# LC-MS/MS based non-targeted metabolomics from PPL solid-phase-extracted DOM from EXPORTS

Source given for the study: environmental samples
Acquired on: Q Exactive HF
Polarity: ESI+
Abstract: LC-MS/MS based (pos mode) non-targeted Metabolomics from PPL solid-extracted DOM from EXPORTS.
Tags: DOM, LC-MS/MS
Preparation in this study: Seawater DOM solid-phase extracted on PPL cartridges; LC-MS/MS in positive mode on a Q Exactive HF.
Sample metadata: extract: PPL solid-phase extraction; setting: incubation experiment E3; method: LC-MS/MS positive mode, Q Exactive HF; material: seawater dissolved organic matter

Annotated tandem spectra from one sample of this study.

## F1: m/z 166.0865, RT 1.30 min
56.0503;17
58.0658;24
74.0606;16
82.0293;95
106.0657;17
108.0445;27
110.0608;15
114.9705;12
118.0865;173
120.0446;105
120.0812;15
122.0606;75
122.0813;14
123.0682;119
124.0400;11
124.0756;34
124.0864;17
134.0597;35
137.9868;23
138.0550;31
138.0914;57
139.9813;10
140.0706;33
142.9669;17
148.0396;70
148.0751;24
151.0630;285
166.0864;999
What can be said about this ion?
Peaks explained: 122.0606 C7H8NO+, 120.0446 C7H6NO+, 82.0293 C4H4NO+. Ion formula C9H12NO2+; adduct and structure open. Confidence 1.00.

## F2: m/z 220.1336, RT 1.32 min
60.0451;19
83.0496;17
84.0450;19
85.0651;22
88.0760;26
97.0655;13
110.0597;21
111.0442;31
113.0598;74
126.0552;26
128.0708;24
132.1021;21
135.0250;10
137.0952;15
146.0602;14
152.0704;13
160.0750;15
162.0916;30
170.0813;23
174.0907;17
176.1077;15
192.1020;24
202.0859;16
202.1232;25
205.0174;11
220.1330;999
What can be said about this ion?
Assigned ions: 202.1232 C13H16NO+, 162.0916 C10H12NO+, 126.0552 C6H8NO2+, 113.0598 C6H9O2+, 111.0442 C6H7O2+, 88.0760 C4H10NO+. Ion formula C13H18NO2+; adduct and structure open. Confidence 0.99.

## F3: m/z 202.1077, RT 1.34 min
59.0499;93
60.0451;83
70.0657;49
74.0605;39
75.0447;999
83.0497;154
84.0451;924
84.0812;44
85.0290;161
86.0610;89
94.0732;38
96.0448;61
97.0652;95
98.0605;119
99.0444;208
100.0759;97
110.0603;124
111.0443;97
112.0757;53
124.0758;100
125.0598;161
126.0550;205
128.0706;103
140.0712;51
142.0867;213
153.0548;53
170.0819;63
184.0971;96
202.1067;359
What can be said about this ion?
Fragment formulas: 84.0451 C4H6NO+, 75.0447 C3H7O2+. Ion formula C9H16NO4+; adduct and structure open. Confidence 1.00.

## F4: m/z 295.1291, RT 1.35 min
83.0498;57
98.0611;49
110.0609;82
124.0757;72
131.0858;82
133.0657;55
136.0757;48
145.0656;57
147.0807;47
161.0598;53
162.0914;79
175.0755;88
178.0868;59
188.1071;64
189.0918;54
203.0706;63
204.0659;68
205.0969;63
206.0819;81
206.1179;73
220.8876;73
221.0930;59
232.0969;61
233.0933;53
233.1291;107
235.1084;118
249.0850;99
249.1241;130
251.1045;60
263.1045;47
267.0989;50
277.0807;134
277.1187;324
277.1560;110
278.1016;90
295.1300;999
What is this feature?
Fragment formulas: 277.1187 C14H17N2O4+, 249.1241 C13H17N2O3+. Ion formula C14H19N2O5+; adduct and structure open. Confidence 0.99.
Possible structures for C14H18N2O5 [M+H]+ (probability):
- NC(=O)CCC(NC(Cc1ccccc1)C(=O)O)C(=O)O 27%
- Aspartame, COC(=O)C(Cc1ccccc1)NC(=O)C(N)CC(=O)O 6%
- none of these 67%

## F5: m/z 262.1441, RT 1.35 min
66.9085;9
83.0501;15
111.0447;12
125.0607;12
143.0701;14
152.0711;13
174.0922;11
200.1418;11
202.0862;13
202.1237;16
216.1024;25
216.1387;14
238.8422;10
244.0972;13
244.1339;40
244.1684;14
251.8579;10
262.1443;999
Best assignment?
Fragment formulas: 244.1339 C15H18NO2+, 216.1024 C13H14NO2+. Ion formula C15H20NO3+; adduct and structure open. Confidence 0.97.

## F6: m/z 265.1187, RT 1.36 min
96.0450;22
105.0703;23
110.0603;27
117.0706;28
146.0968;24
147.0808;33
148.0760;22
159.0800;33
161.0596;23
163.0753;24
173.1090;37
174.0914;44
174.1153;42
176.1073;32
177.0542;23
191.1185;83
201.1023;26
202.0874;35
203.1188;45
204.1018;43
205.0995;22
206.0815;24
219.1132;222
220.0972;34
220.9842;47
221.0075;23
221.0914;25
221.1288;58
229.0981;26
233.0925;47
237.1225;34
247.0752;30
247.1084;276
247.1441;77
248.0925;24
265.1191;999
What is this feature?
Fragments: 247.1084 C13H15N2O3+, 219.1132 C12H15N2O2+, 191.1185 C11H15N2O+. Ion formula C13H17N2O4+; adduct and structure open. Confidence 1.00.

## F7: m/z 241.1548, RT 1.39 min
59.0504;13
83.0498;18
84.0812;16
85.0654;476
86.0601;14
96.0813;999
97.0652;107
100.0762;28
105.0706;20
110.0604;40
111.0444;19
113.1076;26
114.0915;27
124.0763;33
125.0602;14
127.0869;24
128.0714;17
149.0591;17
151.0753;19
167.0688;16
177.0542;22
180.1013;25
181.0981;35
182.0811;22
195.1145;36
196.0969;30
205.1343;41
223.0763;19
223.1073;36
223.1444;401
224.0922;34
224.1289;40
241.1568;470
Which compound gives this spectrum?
Assigned ions: 96.0813 C6H10N+, 85.0654 C5H9O+. Ion formula C12H21N2O3+; adduct and structure open. Confidence 1.00.

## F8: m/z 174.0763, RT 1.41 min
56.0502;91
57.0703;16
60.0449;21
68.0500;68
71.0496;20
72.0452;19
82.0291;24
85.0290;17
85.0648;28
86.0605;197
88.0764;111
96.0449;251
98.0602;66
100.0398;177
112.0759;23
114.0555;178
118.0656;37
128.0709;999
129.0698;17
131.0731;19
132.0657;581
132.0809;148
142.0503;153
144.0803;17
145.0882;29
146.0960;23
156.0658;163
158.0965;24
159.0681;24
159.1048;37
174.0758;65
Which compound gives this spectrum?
Fragments: 132.0657 C5H10NO3+, 128.0709 C6H10NO2+, 114.0555 C5H8NO2+, 100.0398 C4H6NO2+, 96.0449 C5H6NO+, 86.0605 C4H8NO+. C7H12NO4+; most likely C7H11NO4 as [M+H]+. No structure assigned. Confidence 0.98.

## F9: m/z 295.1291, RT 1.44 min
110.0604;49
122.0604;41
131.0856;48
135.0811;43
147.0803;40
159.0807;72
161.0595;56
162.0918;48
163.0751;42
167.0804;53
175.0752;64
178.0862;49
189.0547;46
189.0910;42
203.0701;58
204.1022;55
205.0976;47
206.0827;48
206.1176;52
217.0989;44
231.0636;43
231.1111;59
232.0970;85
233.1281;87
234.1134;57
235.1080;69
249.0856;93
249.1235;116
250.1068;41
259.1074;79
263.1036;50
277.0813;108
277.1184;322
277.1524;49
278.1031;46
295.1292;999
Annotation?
Ion formula C14H19N2O5+; adduct and structure open. Confidence 0.97.

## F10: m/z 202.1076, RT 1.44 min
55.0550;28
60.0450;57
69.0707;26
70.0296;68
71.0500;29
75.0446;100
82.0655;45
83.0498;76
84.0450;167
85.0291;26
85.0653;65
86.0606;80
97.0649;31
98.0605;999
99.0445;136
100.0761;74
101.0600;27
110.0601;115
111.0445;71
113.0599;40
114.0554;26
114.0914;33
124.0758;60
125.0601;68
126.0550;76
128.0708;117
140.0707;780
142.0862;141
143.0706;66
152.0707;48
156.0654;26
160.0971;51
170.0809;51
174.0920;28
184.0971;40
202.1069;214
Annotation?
Assigned ions: 140.0707 C7H10NO2+, 98.0605 C5H8NO+. Ion formula C9H16NO4+; adduct and structure open. Confidence 1.00.

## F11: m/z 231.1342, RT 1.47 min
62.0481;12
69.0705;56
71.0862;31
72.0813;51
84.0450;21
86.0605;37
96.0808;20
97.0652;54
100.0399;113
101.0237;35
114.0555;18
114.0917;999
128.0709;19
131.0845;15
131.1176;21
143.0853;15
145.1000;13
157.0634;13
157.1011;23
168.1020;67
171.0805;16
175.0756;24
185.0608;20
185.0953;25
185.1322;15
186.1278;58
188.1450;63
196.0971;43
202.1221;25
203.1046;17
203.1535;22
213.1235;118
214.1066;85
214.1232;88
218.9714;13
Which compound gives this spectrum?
Ion formula C10H19N2O4+; adduct and structure open. Confidence 1.00.
Possible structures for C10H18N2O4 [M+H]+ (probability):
- 4-[(6-amino-6-oxohexyl)amino]-4-oxobutanoic acid, NC(=O)CCCCCNC(=O)CCC(=O)O 18%
- none of these 82%

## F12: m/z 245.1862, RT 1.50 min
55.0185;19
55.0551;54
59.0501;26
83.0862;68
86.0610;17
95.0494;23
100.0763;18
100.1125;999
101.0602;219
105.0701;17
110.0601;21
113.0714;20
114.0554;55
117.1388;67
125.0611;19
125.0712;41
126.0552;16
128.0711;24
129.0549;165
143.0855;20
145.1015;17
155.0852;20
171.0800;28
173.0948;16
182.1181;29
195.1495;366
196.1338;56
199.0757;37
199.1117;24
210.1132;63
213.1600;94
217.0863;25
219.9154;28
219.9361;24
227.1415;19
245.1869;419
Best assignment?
Peaks explained: 195.1495 C11H19N2O+, 100.1125 C6H14N+. C12H25N2O3+; most likely C12H24N2O3 as [M+H]+. No structure assigned. Likely class: Fatty Acyls. Confidence 0.97.
Possible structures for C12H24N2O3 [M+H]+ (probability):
- 6-(6-aminohexylamino)-6-oxohexanoic acid, NCCCCCCNC(=O)CCCCC(=O)O (in silico) 13%
- COC(=O)CCCC(=O)NCCCCCCN (in silico) 4%
- none of these 83%

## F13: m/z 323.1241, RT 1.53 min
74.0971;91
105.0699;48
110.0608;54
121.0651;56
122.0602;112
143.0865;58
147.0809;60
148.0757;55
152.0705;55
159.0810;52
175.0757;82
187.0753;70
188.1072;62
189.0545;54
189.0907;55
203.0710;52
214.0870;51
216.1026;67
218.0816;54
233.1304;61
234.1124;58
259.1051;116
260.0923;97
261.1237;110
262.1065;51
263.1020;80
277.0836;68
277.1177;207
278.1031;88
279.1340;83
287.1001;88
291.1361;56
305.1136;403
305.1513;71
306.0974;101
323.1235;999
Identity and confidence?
Fragments: 305.1136 C15H17N2O5+, 261.1237 C14H17N2O3+, 122.0602 C7H8NO+. Ion formula C15H19N2O6+; adduct and structure open. Confidence 0.99.

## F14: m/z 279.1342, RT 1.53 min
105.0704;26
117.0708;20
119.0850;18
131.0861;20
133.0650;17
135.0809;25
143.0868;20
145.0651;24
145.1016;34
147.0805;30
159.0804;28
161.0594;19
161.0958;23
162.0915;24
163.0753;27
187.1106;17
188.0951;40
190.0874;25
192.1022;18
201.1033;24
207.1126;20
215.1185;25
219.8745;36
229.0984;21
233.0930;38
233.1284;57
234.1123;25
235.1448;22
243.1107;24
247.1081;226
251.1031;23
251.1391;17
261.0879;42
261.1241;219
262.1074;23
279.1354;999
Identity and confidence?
Ion formula probably C14H19N2O4+. Confidence 0.76.

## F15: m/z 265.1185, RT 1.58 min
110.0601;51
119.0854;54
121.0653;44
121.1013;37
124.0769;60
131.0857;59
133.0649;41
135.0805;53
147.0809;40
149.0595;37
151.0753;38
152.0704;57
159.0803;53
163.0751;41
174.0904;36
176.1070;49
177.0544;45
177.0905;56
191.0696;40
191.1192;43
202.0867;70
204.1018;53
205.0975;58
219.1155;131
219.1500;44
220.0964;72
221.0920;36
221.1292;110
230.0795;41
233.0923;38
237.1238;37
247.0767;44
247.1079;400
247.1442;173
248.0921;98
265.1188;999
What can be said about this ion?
Fragment formulas: 248.0921 C13H14NO4+, 247.1079 C13H15N2O3+, 221.1292 C12H17N2O2+, 202.0867 C12H12NO2+. Ion formula C13H17N2O4+; adduct and structure open. Confidence 0.99.

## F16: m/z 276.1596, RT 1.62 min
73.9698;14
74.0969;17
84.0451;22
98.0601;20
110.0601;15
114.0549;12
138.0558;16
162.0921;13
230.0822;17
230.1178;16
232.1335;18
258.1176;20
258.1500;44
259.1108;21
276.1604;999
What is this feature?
Main product ions: 258.1500 C16H20NO2+, 232.1335 C14H18NO2+, 98.0601 C5H8NO+, 84.0451 C4H6NO+. Ion formula C16H22NO3+; adduct and structure open. Confidence 0.96.

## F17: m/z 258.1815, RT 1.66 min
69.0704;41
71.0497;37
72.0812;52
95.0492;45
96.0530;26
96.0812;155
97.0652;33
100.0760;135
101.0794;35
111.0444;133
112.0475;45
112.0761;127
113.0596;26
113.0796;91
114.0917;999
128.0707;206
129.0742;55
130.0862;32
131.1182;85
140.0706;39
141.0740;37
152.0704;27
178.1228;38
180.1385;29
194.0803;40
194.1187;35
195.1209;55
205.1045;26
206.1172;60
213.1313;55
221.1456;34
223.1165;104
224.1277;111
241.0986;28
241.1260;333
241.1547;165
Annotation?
Main product ions: 241.1547 C12H21N2O3+, 128.0707 C6H10NO2+, 114.0917 C6H12NO+, 111.0444 C6H7O2+, 100.0760 C5H10NO+, 96.0812 C6H10N+. Ion formula C12H24N3O3+; adduct and structure open. Confidence 0.99.

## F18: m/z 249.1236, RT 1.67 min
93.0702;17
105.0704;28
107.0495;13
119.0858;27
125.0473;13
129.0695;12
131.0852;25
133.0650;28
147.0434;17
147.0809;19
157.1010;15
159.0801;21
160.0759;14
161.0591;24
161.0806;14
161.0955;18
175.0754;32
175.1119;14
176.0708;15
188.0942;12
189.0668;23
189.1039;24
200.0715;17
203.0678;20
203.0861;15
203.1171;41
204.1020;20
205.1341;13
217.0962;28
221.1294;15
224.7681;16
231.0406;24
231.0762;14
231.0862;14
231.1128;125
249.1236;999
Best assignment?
Ion formula C13H17N2O3+; adduct and structure open. Confidence 0.91.
